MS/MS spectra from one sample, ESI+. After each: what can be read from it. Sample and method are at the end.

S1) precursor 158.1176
56.050:31 C3H6N+ | 57.071:11 C4H9+
69.070:25 C5H9+ (C3H7NO2 lost) | 70.066:14 C4H8N+ (C4H8O2 lost)
74.024:3 | 86.097:36 C5H12N+ (C3H4O2 lost)
87.056:10 | 102.055:17 C4H8NO2+ (C4H8 lost)
102.092:25 C5H12NO+ (C3H4O lost) | 112.076:5 C6H10NO+ (C2H6O lost)
112.112:100 C7H14N+ (CH2O2 lost) | 116.070:4
130.123:4 C7H16NO+ (CO lost) | 158.117:28 C8H16NO2+ precursor
ID: Likely formula C8H15NO2 ([M+H]+, ion C8H16NO2+). Retention time: 8.8 min.
Possible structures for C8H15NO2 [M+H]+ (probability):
- 2-(ethenylamino)-4-methylpentanoic acid, C=CNC(CC(C)C)C(=O)O, p=0.13
- 2-methyl-4-(2-methylpropyl)-1,3-oxazolidin-5-one, CC(C)CC1NC(C)OC1=O, p=0.04
- other, p=0.83

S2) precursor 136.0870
68.050:3 C4H6N+ (C3H4N2 lost) | 91.055:40
95.061:14 C5H7N2+ (C2H3N lost) | 96.069:14
109.011:4 | 109.076:52 C6H9N2+ (HCN lost)
118.065:7 | 119.061:4 C7H7N2+ (NH3 lost)
136.087:100 C7H10N3+ precursor
ID: Ion formula C7H10N3+; adduct and structure open. Retention time: 8.8 min.

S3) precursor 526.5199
55.055:2 | 57.071:18 C4H9+
70.066:15 | 71.086:11 C5H11+
73.029:2 | 85.101:3 C6H13+
88.076:28 | 95.086:3 C7H11+
102.092:8 | 106.086:2
133.008:2 | 260.181:2
270.279:42 C17H36NO+ | 283.263:60 C18H35O2+
526.519:100 C33H68NO3+ precursor
ID: Ion formula C33H68NO3+; adduct and structure open. Retention time: 8.8 min.

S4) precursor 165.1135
59.061:12 C2H7N2+ | 66.034:12 C4H4N+ (C4H9N3 lost)
83.061:79 C4H7N2+ (C4H6N2 lost) | 107.061:63 C6H7N2+ (C2H6N2 lost)
123.092:4 C7H11N2+ (CH2N2 lost) | 124.087:39 C6H10N3+ (C2H3N lost)
148.087:83 C8H10N3+ (NH3 lost) | 165.113:100 C8H13N4+ precursor
ID: Ion formula C8H13N4+; adduct and structure open. Retention time: 8.9 min.

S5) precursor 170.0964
92.050:18 C6H6N+ (C6H6 lost) | 93.058:24 C6H7N+•
124.087:1 | 133.076:1
153.069:1 C12H9+ (NH3 lost) | 170.096:100 C12H12N+ precursor
ID: Ion formula C12H12N+; adduct and structure open. Likely class: Benzene and substituted derivatives. Retention time: 8.9 min.

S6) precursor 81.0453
54.035:100 C3H4N+ (HCN lost) | 71.880:4
79.055:15 | 81.045:90 C4H5N2+ precursor
ID: Likely formula C4H4N2 ([M+H]+, ion C4H5N2+). Retention time: 8.9 min.
Possible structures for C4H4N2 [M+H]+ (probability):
- Pyrimidine, c1cncnc1, p=0.16
- Pyrazine, c1cnccn1, p=0.11
- Pyridazine, c1ccnnc1, p=0.03
- other, p=0.70

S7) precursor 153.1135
55.055:3 C4H7+ (C3H6N4 lost) | 59.061:3 C2H7N2+ (C5H6N2 lost)
68.050:7 C4H6N+ (C3H7N3 lost) | 69.045:4 C3H5N2+ (C4H8N2 lost)
70.066:15 C4H8N+ (C3H5N3 lost) | 71.061:3 C3H7N2+ (C4H6N2 lost)
72.081:9 C4H10N+ (C3H3N3 lost) | 79.055:3
79.997:7 | 81.070:3
85.076:12 C4H9N2+ (C3H4N2 lost) | 88.005:3
89.002:44 | 93.071:2
95.061:15 C5H7N2+ (C2H6N2 lost) | 98.007:17
100.014:6 | 101.011:2
107.060:3 | 107.086:2
109.076:4 C6H9N2+ (CH4N2 lost) | 110.035:2
110.072:23 C5H8N3+ (C2H5N lost) | 111.067:7 C4H7N4+ (C3H6 lost)
111.079:12 | 111.092:13 C6H11N2+ (CH2N2 lost)
112.018:58 | 112.087:67 C5H10N3+ (C2H3N lost)
117.960:13 | 121.023:3
125.071:3 | 125.082:4 C5H9N4+ (C2H4 lost)
126.102:11 C6H12N3+ (HCN lost) | 135.970:3
136.087:19 C7H10N3+ (NH3 lost) | 153.113:100 C7H13N4+ precursor
ID: Ion formula C7H13N4+; adduct and structure open. Retention time: 9.0 min.

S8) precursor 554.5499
56.953:1 | 57.071:20 C4H9+
69.070:3 C5H9+ | 70.066:12
71.086:9 C5H11+ | 83.086:2 C6H11+
85.102:3 C6H13+ | 88.076:26
95.086:2 C7H11+ | 102.092:13
106.086:2 | 249.295:2
270.278:38 C17H36NO+ | 280.111:2
283.263:10 C18H35O2+ | 288.288:2
298.309:10 C19H40NO+ | 311.294:43 C20H39O2+
338.199:1 | 554.549:100 C35H72NO3+ precursor
ID: Ion formula C35H72NO3+; adduct and structure open. Retention time: 9.0 min.

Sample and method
MS platform: Q Exactive Plus
State: OK
Material: backyard soil
Setting: city: Harrah
Extract: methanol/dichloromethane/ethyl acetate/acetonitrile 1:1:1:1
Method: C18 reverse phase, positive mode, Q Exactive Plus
Data set: Universtiy of Oklahoma USA soils 2019
Keywords: soil, citizen science
